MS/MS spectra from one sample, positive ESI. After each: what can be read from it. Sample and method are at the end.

{"id": "S1", "precursor_mz": 565.1548, "charge_state": "1+", "x": [55.0548, 59.0498, 69.0339, 70.0655, 81.0338, 83.0494, 85.0287, 97.0285, 99.0447, 101.0598, 109.0289, 127.0391, 145.0500, 187.0604, 227.0905, 249.0544, 303.0504, 345.0622, 360.0555, 374.6624, 452.1665, 507.8366], "relInt": [5, 2, 7, 3, 8, 15, 12, 21, 3, 7, 11, 21, 8, 7, 4, 4, 100, 2, 2, 2, 2, 2], "assignment": ["C4H7+", "", "C4H5O+", "", "C5H5O+", "C5H7O+", "C4H5O2+", "C5H5O2+", "", "C5H9O2+", "C6H5O2+", "C6H7O3+", "C6H9O4+", "C8H11O5+", "", "C16H9O3+", "C15H11O7+", "", "", "", "", ""]}
Assignment: Ion formula C26H29O14+; adduct and structure open. (p = 1.00). RT 433 s.

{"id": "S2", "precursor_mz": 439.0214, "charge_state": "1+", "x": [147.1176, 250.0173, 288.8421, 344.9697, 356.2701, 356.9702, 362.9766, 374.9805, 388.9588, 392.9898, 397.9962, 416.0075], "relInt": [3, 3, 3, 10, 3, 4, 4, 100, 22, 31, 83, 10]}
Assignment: Unassigned. RT 439 s.

{"id": "S3", "precursor_mz": 356.2794, "charge_state": "1+", "x": [57.0704, 62.0606, 67.0722, 69.0705, 74.0966, 81.0699, 91.0551, 95.0859, 97.0651, 99.9864, 113.0426, 149.1338, 164.0526, 222.0585, 226.1818, 238.1810, 251.0963, 277.2166, 320.2592, 338.2688], "relInt": [5, 72, 4, 5, 9, 7, 5, 7, 6, 5, 6, 5, 6, 6, 6, 52, 6, 10, 100, 23], "assignment": ["C4H9+", "C2H8NO+", "", "C5H9+", "C4H12N+", "C6H9+", "C7H7+", "C7H11+", "C6H9O+", "", "", "", "", "", "", "C14H24NO2+", "", "C18H29O2+", "C20H34NO2+", "C20H36NO3+"]}
Assignment: C20H38NO4+; most likely C20H37NO4 as [M+H]+. No structure assigned. (p = 0.83). RT 443 s.

{"id": "S4", "precursor_mz": 229.1440, "charge_state": "1+", "x": [67.0547, 69.0701, 81.0702, 91.0545, 93.0700, 95.0859, 97.0650, 105.0700, 107.0857, 109.0650, 119.0858, 121.1014, 123.1169, 133.1013, 147.1171, 157.1014, 163.9402, 165.1277, 175.1120, 193.1228, 211.1331, 229.1439], "relInt": [6, 5, 26, 10, 4, 5, 7, 17, 7, 5, 15, 12, 18, 5, 99, 16, 6, 41, 20, 10, 14, 100], "assignment": ["C5H7+", "C5H9+", "C6H9+", "C7H7+", "C7H9+", "C7H11+", "C6H9O+", "C8H9+", "C8H11+", "C7H9O+", "C9H11+", "C9H13+", "C9H15+", "C10H13+", "C11H15+", "C12H13+", "", "C11H17O+", "C12H15O+", "C12H17O2+", "", "precursor"]}
Assignment: C12H20O4, [M+H]+: FA 12:2;O2 or an isomer (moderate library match). RT 446 s.

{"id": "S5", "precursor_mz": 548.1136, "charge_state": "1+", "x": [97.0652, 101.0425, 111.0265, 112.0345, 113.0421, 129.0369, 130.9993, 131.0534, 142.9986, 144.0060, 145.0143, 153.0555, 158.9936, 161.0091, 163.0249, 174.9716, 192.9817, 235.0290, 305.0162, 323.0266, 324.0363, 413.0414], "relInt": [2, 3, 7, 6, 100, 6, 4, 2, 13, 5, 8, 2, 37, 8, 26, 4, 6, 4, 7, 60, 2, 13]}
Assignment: Unknown. RT 446 s.

{"id": "S6", "precursor_mz": 235.0283, "charge_state": "1+", "x": [58.9955, 61.0112, 67.0547, 69.0702, 73.0111, 79.0545, 99.0264, 101.0421, 104.9828, 111.0265, 112.0342, 113.0421, 115.0213, 118.9985, 121.1012, 129.0368, 130.0448, 142.9986, 144.0064, 145.0139, 161.0091, 235.0286], "relInt": [3, 6, 2, 2, 2, 1, 3, 5, 15, 11, 21, 100, 4, 2, 2, 7, 4, 26, 11, 2, 11, 6], "assignment": ["", "C2H5S+", "", "", "", "", "", "C5H9S+", "C3H5S2+", "C6H7S+", "", "C6H9S+", "", "", "", "C6H9OS+", "", "C6H7S2+", "", "", "C6H9OS2+", "precursor"]}
Assignment: Ion formula C9H15OS3+; adduct and structure open. (p = 0.94). RT 447 s.
Candidates for C9H14OS3 [M+H]+, with the chance of each: 30% Ajoene, C=CCSSC=CC[S+]([O-])CC=C; 70% not listed

{"id": "S7", "precursor_mz": 356.2802, "charge_state": "1+", "x": [62.0606, 67.0547, 69.0703, 81.0701, 83.0857, 93.0701, 95.0859, 97.0650, 107.0857, 111.0811, 113.0961, 147.1169, 165.1276, 208.1697, 226.1801, 238.1806, 239.1636, 256.1918, 277.2164, 320.2587, 321.2439, 338.2700], "relInt": [89, 4, 6, 8, 4, 5, 5, 5, 5, 4, 4, 4, 5, 5, 9, 100, 4, 5, 8, 73, 4, 27], "assignment": ["C2H8NO+", "", "C5H9+", "C6H9+", "", "C7H9+", "C7H11+", "C6H9O+", "C8H11+", "C7H11O+", "C7H13O+", "", "C11H17O+", "C13H22NO+", "C13H24NO2+", "C14H24NO2+", "", "C14H26NO3+", "C18H29O2+", "C20H34NO2+", "", "C20H36NO3+"]}
Assignment: C20H38NO4+; most likely C20H37NO4 as [M+H]+. No structure assigned. (p = 0.85). RT 449 s.

{"id": "S8", "precursor_mz": 269.1753, "charge_state": "1+", "x": [57.0341, 67.0547, 69.0703, 79.0546, 81.0702, 83.0858, 91.0544, 93.0701, 95.0857, 97.0650, 107.0857, 111.0805, 117.0701, 121.1013, 131.0857, 133.1014, 135.1170, 149.1328, 159.1172, 177.1275, 195.1382, 269.1752], "relInt": [18, 71, 19, 32, 100, 20, 16, 71, 25, 17, 38, 12, 14, 28, 13, 24, 21, 63, 48, 29, 16, 97], "assignment": ["C3H5O+", "C5H7+", "C5H9+", "C6H7+", "C6H9+", "C6H11+", "C7H7+", "C7H9+", "C7H11+", "C6H9O+", "C8H11+", "C7H11O+", "C9H9+", "C9H13+", "C10H11+", "C10H13+", "C10H15+", "C11H17+", "C12H15+", "C12H17O+", "C12H19O2+", "precursor"]}
Assignment: Ion formula C15H25O4+; adduct and structure open. (p = 1.00). RT 454 s.

{"id": "S9", "precursor_mz": 359.0764, "charge_state": "1+", "x": [59.0609, 81.0701, 96.9958, 111.1246, 113.0418, 131.0056, 137.0235, 153.0183, 273.0397, 273.0681, 274.0484, 298.0494, 301.0347, 302.0424, 310.0179, 313.0688, 341.0656, 359.0764], "relInt": [3, 2, 1, 1, 2, 1, 3, 1, 38, 3, 3, 2, 4, 100, 1, 2, 5, 58], "assignment": ["", "", "", "", "", "", "", "", "C14H9O6+", "", "", "", "", "C15H10O7+•", "", "", "C18H13O7+", "precursor"]}
Assignment: C18H15O8+; most likely C18H14O8 as [M+H]+. No structure assigned. (p = 0.99). RT 454 s.
Candidates for C18H14O8 [M+H]+, with the chance of each: 6% COc1c(O)cc2oc(-c3ccc(O)cc3)c(OC(C)=O)c(=O)c2c1O; 4% COc1c(-c2ccc(OC(C)=O)c(O)c2)oc2cc(O)cc(O)c2c1=O (in silico); 3% COc1c(-c2ccc(O)c(O)c2)oc2cc(OC(C)=O)cc(O)c2c1=O (in silico); 3% COc1c(-c2ccc(O)c(OC(C)=O)c2)oc2cc(O)cc(O)c2c1=O (in silico); 84% not listed

{"id": "S10", "precursor_mz": 269.1752, "charge_state": "1+", "x": [57.0341, 67.0547, 69.0703, 79.0545, 81.0702, 83.0858, 91.0544, 93.0701, 95.0857, 97.0650, 107.0858, 111.0806, 114.0457, 121.1014, 133.1014, 135.1169, 149.1329, 159.1172, 177.1276, 195.1379, 227.9714, 269.1752], "relInt": [18, 63, 18, 32, 94, 24, 19, 77, 27, 18, 39, 17, 19, 23, 23, 22, 65, 52, 23, 18, 31, 100], "assignment": ["C3H5O+", "C5H7+", "C5H9+", "C6H7+", "C6H9+", "C6H11+", "C7H7+", "C7H9+", "C7H11+", "C6H9O+", "C8H11+", "C7H11O+", "C9H6+•", "C9H13+", "C10H13+", "C10H15+", "C11H17+", "C12H15+", "C12H17O+", "C12H19O2+", "", "precursor"]}
Assignment: Ion formula C15H25O4+; adduct and structure open. (p = 1.00). RT 459 s.

{"id": "S11", "precursor_mz": 275.2012, "charge_state": "1+", "x": [67.0547, 79.0545, 81.0702, 91.0543, 93.0699, 95.0857, 105.0700, 107.0856, 109.1014, 119.0857, 131.0856, 133.1014, 145.1013, 147.1170, 149.0965, 159.1173, 161.1327, 163.1118, 173.1326, 239.1795, 257.1909, 275.2010], "relInt": [8, 7, 10, 14, 9, 7, 22, 11, 4, 26, 7, 29, 12, 19, 5, 9, 6, 4, 5, 6, 11, 100], "assignment": ["C5H7+", "C6H7+", "C6H9+", "C7H7+", "C7H9+", "C7H11+", "C8H9+", "C8H11+", "C8H13+", "C9H11+", "C10H11+", "C10H13+", "C11H13+", "C11H15+", "C10H13O+", "C12H15+", "C12H17+", "C11H15O+", "C13H17+", "C18H23+", "C18H25O+", "precursor"]}
Assignment: Ion formula C18H27O2+; adduct and structure open. May be an in-source fragment. (p = 1.00). RT 462 s.

{"id": "S12", "precursor_mz": 213.1483, "charge_state": "1+", "x": [67.0547, 69.0703, 71.0495, 79.0546, 81.0702, 83.0857, 91.0543, 93.0701, 95.0857, 97.0650, 107.0857, 111.0805, 117.0701, 121.1014, 123.1172, 131.0857, 133.1013, 135.1170, 149.1328, 159.1171, 177.1275, 195.1382], "relInt": [58, 19, 9, 24, 100, 26, 16, 61, 32, 14, 40, 14, 12, 22, 9, 13, 30, 30, 58, 29, 17, 21], "assignment": ["C5H7+", "C5H9+", "C4H7O+", "C6H7+", "C6H9+", "C6H11+", "C7H7+", "C7H9+", "C7H11+", "C6H9O+", "C8H11+", "C7H11O+", "C9H9+", "C9H13+", "C9H15+", "C10H11+", "C10H13+", "C10H15+", "C11H17+", "C12H15+", "C12H17O+", "C12H19O2+"]}
Assignment: Ion formula C12H21O3+; adduct and structure open. (p = 1.00). RT 464 s.

{"id": "S13", "precursor_mz": 229.1438, "charge_state": "1+", "x": [55.0548, 57.0341, 59.0497, 67.0547, 71.0496, 81.0703, 83.0858, 85.0650, 91.0544, 93.0701, 95.0857, 103.0392, 109.1014, 111.0806, 113.0421, 115.0378, 119.0858, 137.0963, 155.1069, 163.9413, 173.1176, 229.1439], "relInt": [2, 12, 4, 56, 4, 6, 4, 2, 4, 3, 6, 4, 100, 4, 6, 2, 8, 7, 21, 2, 24, 52], "assignment": ["", "C3H5O+", "", "C5H7+", "", "C6H9+", "C6H11+", "", "C7H7+", "", "C7H11+", "", "C8H13+", "C7H11O+", "", "", "C9H11+", "C9H13O+", "C9H15O2+", "", "C9H17O3+", "precursor"]}
Assignment: C12H21O4+; most likely C12H20O4 as [M+H]+. No structure assigned. (p = 0.96). RT 464 s.

{"id": "S14", "precursor_mz": 293.2114, "charge_state": "1+", "x": [67.0547, 69.0703, 79.0545, 81.0701, 91.0544, 93.0701, 95.0857, 105.0700, 107.0857, 109.1014, 119.0857, 121.1012, 131.0857, 133.1013, 145.1015, 147.1170, 149.0963, 163.1119, 239.1798, 257.1901, 275.2010, 293.2108], "relInt": [17, 13, 13, 34, 13, 16, 19, 19, 33, 12, 20, 13, 11, 27, 15, 21, 16, 11, 12, 18, 100, 29], "assignment": ["C5H7+", "C5H9+", "C6H7+", "C6H9+", "C7H7+", "C7H9+", "C7H11+", "C8H9+", "C8H11+", "C8H13+", "C9H11+", "C9H13+", "C10H11+", "C10H13+", "C11H13+", "C11H15+", "C10H13O+", "C11H15O+", "C18H23+", "C18H25O+", "C18H27O2+", "precursor"]}
Assignment: Ion formula C18H29O3+; adduct and structure open. (p = 1.00). RT 466 s.

{"id": "S15", "precursor_mz": 275.2010, "charge_state": "1+", "x": [67.0546, 79.0544, 81.0701, 91.0543, 93.0700, 95.0858, 105.0701, 107.0857, 117.0698, 119.0858, 121.1013, 131.0856, 133.1014, 145.1014, 147.1171, 149.0963, 159.1170, 161.1330, 173.1323, 239.1814, 257.1905, 275.2010], "relInt": [5, 6, 10, 12, 8, 7, 19, 9, 4, 19, 6, 6, 29, 9, 15, 6, 8, 6, 4, 7, 10, 100], "assignment": ["C5H7+", "C6H7+", "C6H9+", "C7H7+", "C7H9+", "C7H11+", "C8H9+", "C8H11+", "C9H9+", "C9H11+", "C9H13+", "C10H11+", "C10H13+", "C11H13+", "C11H15+", "C10H13O+", "C12H15+", "C12H17+", "C13H17+", "", "C18H25O+", "precursor"]}
Assignment: Ion formula C18H27O2+; adduct and structure open. Class: Fatty Acyls. May be an in-source fragment. (p = 1.00). RT 467 s.

{"id": "S16", "precursor_mz": 311.2221, "charge_state": "1+", "x": [67.0546, 69.0704, 74.0969, 79.0546, 81.0702, 91.0544, 93.0698, 95.0856, 105.0703, 107.0858, 109.1013, 119.0855, 121.1013, 133.1014, 135.1171, 145.1016, 147.1172, 149.0962, 159.1173, 257.1911, 275.2009, 293.2119], "relInt": [25, 13, 27, 16, 48, 16, 23, 34, 25, 18, 18, 26, 17, 28, 16, 16, 16, 13, 16, 18, 100, 36], "assignment": ["C5H7+", "C5H9+", "", "C6H7+", "C6H9+", "C7H7+", "C7H9+", "C7H11+", "C8H9+", "C8H11+", "C8H13+", "C9H11+", "C9H13+", "C10H13+", "C10H15+", "C11H13+", "C11H15+", "C10H13O+", "C12H15+", "C18H25O+", "C18H27O2+", "C18H29O3+"]}
Assignment: Ion formula C18H31O4+; adduct and structure open. (p = 1.00). RT 468 s.

{"id": "S17", "precursor_mz": 229.1438, "charge_state": "1+", "x": [57.0341, 59.0497, 67.0547, 71.0496, 81.0701, 83.0858, 91.0541, 93.0701, 95.0856, 103.0388, 109.1014, 111.0808, 113.0419, 119.0855, 128.9507, 137.0962, 155.1069, 163.9410, 164.9423, 173.1176, 187.9583, 229.1438], "relInt": [12, 4, 59, 4, 7, 5, 4, 4, 9, 2, 100, 5, 4, 9, 2, 4, 20, 7, 5, 25, 3, 58], "assignment": ["C3H5O+", "C3H7O+", "C5H7+", "C4H7O+", "C6H9+", "C6H11+", "", "", "C7H11+", "", "C8H13+", "C7H11O+", "", "C9H11+", "", "C9H13O+", "C9H15O2+", "", "", "C9H17O3+", "", "precursor"]}
Assignment: C12H21O4+; most likely C12H20O4 as [M+H]+. No structure assigned. (p = 0.94). RT 469 s.

{"id": "S18", "precursor_mz": 346.2593, "charge_state": "1+", "x": [67.0547, 81.0702, 93.0701, 95.0857, 105.0698, 107.0857, 109.1013, 113.0423, 119.0856, 121.1013, 133.1013, 135.1171, 147.1170, 149.1326, 155.1069, 159.1171, 173.1174, 195.1382, 213.1487, 235.1700, 275.2011, 293.2114], "relInt": [20, 40, 23, 19, 19, 26, 22, 16, 19, 19, 29, 17, 19, 21, 23, 20, 36, 75, 37, 15, 100, 17], "assignment": ["C5H7+", "C6H9+", "C7H9+", "C7H11+", "C8H9+", "C8H11+", "C8H13+", "", "C9H11+", "C9H13+", "C10H13+", "C10H15+", "C11H15+", "C11H17+", "C9H15O2+", "C12H15+", "C9H17O3+", "", "C12H21O3+", "C15H23O2+", "C18H27O2+", "C18H29O3+"]}
Assignment: C18H36NO5+; most likely C18H32O5 as [M+NH4]+. No structure assigned. Class: Fatty Acyls. (p = 0.98). RT 471 s.

{"id": "S19", "precursor_mz": 195.1382, "charge_state": "1+", "x": [67.0547, 69.0704, 79.0546, 81.0338, 81.0702, 91.0546, 93.0701, 95.0857, 97.0649, 107.0856, 112.0343, 112.9669, 113.0421, 117.0701, 121.1012, 131.0858, 133.1012, 135.1171, 149.1328, 159.1173, 177.1277, 195.1378], "relInt": [64, 18, 33, 32, 100, 24, 44, 36, 16, 30, 18, 58, 54, 21, 19, 24, 46, 48, 44, 31, 23, 60], "assignment": ["C5H7+", "C5H9+", "C6H7+", "C5H5O+", "C6H9+", "C7H7+", "C7H9+", "C7H11+", "C6H9O+", "C8H11+", "", "", "", "C9H9+", "C9H13+", "C10H11+", "C10H13+", "C10H15+", "C11H17+", "C12H15+", "C12H17O+", "precursor"]}
Assignment: Ion formula C12H19O2+; adduct and structure open. (p = 1.00). RT 471 s.

{"id": "S20", "precursor_mz": 293.2115, "charge_state": "1+", "x": [67.0557, 79.0556, 81.0713, 91.0555, 93.0712, 95.0868, 105.0713, 107.0869, 109.0650, 109.1013, 119.0857, 121.1013, 131.0856, 133.1013, 145.1013, 147.1169, 149.0964, 159.1170, 163.1119, 257.1905, 275.2009, 293.2111], "relInt": [16, 12, 30, 13, 18, 21, 18, 19, 11, 12, 22, 15, 11, 23, 13, 20, 13, 13, 10, 13, 100, 27], "assignment": ["", "", "", "", "", "", "", "", "C7H9O+", "C8H13+", "C9H11+", "C9H13+", "C10H11+", "C10H13+", "C11H13+", "C11H15+", "C10H13O+", "C12H15+", "C11H15O+", "C18H25O+", "C18H27O2+", "precursor"]}
Assignment: Ion formula C18H29O3+; adduct and structure open. (p = 1.00). RT 472 s.

{"id": "S21", "precursor_mz": 239.1283, "charge_state": "1+", "x": [57.0340, 59.0497, 67.0547, 69.0702, 91.0216, 91.0544, 95.0492, 95.0856, 105.0337, 112.0343, 113.0421, 117.0911, 119.0853, 123.0442, 123.0803, 163.0756], "relInt": [3, 78, 1, 1, 1, 1, 1, 1, 89, 1, 2, 3, 2, 2, 1, 100], "assignment": ["", "C3H7O+", "", "", "", "", "", "", "C7H5O+", "", "", "", "", "", "", "C10H11O2+"]}
Assignment: C13H19O4+; most likely C13H18O4 as [M+H]+. No structure assigned. (p = 0.98). RT 472 s.
Candidates for C13H18O4 [M+H]+, with the chance of each: 14% 2-[2-(2-methoxyethoxy)ethoxy]-1-phenylethanone, COCCOCCOCC(=O)c1ccccc1; 9% 1-(2-hydroxypropoxy)propan-2-yl benzoate, CC(O)COCC(C)OC(=O)c1ccccc1; 77% not listed

{"id": "S22", "precursor_mz": 311.2220, "charge_state": "1+", "x": [67.0546, 69.0702, 79.0546, 81.0702, 91.0543, 93.0698, 95.0858, 105.0699, 107.0856, 109.1013, 119.0859, 121.1014, 123.0806, 131.0856, 133.1013, 145.1010, 147.1174, 149.0961, 159.1172, 257.1903, 275.2010, 293.2113], "relInt": [22, 11, 12, 36, 14, 15, 29, 18, 15, 14, 23, 21, 11, 15, 23, 16, 21, 13, 14, 13, 100, 40], "assignment": ["C5H7+", "C5H9+", "C6H7+", "C6H9+", "C7H7+", "C7H9+", "C7H11+", "C8H9+", "C8H11+", "C8H13+", "C9H11+", "C9H13+", "C8H11O+", "C10H11+", "C10H13+", "C11H13+", "C11H15+", "C10H13O+", "C12H15+", "C18H25O+", "C18H27O2+", "C18H29O3+"]}
Assignment: Ion formula C18H31O4+; adduct and structure open. Class: Fatty Acyls. (p = 1.00). RT 473 s.

{"id": "S23", "precursor_mz": 269.1751, "charge_state": "1+", "x": [57.0341, 67.0547, 69.0703, 79.0545, 81.0702, 83.0858, 91.0545, 93.0701, 95.0856, 97.0651, 107.0856, 111.0805, 117.0705, 121.1012, 131.0858, 133.1010, 135.1173, 149.1328, 159.1170, 177.1268, 195.1381, 269.1754], "relInt": [23, 61, 21, 31, 92, 27, 17, 69, 30, 21, 42, 12, 20, 35, 10, 21, 23, 69, 47, 23, 22, 100], "assignment": ["C3H5O+", "C5H7+", "C5H9+", "C6H7+", "C6H9+", "C6H11+", "C7H7+", "C7H9+", "C7H11+", "C6H9O+", "C8H11+", "C7H11O+", "C9H9+", "C9H13+", "C10H11+", "C10H13+", "C10H15+", "C11H17+", "C12H15+", "C12H17O+", "C12H19O2+", "precursor"]}
Assignment: Ion formula C15H25O4+; adduct and structure open. (p = 1.00). RT 475 s.

{"id": "S24", "precursor_mz": 293.2116, "charge_state": "1+", "x": [67.0548, 69.0703, 79.0546, 81.0701, 91.0544, 93.0700, 95.0494, 95.0855, 105.0701, 107.0860, 109.1012, 119.0860, 121.1014, 131.0859, 133.1015, 145.1014, 147.1170, 149.0968, 159.1176, 163.0250, 275.2014, 293.2112], "relInt": [15, 15, 16, 37, 15, 23, 21, 29, 21, 25, 17, 24, 18, 17, 27, 19, 18, 22, 15, 14, 100, 63], "assignment": ["C5H7+", "C5H9+", "C6H7+", "C6H9+", "C7H7+", "C7H9+", "C6H7O+", "C7H11+", "C8H9+", "C8H11+", "C8H13+", "C9H11+", "C9H13+", "C10H11+", "C10H13+", "C11H13+", "C11H15+", "C10H13O+", "C12H15+", "", "C18H27O2+", "precursor"]}
Assignment: Ion formula C18H29O3+; adduct and structure open. (p = 1.00). RT 477 s.

{"id": "S25", "precursor_mz": 275.2006, "charge_state": "1+", "x": [67.0545, 69.0703, 79.0545, 81.0700, 83.0858, 91.0542, 93.0701, 95.0856, 105.0700, 107.0858, 119.0855, 121.1012, 131.0858, 133.1015, 145.1012, 147.1171, 149.0966, 159.1170, 161.1328, 173.1331, 257.1895, 275.2010], "relInt": [5, 7, 7, 11, 5, 12, 7, 9, 20, 9, 20, 8, 7, 23, 8, 22, 7, 9, 8, 6, 11, 100], "assignment": ["C5H7+", "C5H9+", "C6H7+", "C6H9+", "C6H11+", "C7H7+", "C7H9+", "C7H11+", "C8H9+", "C8H11+", "C9H11+", "C9H13+", "C10H11+", "C10H13+", "C11H13+", "C11H15+", "C10H13O+", "C12H15+", "C12H17+", "C13H17+", "C18H25O+", "precursor"]}
Assignment: Ion formula C18H27O2+; adduct and structure open. (p = 1.00). RT 479 s.

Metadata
MS platform: Q Exactive
This injection: material: Onions; extract: methanol-water 4:1; method: reverse phase C18, positive ESI, Q Exactive
Dataset: Burger ingredients common human diet
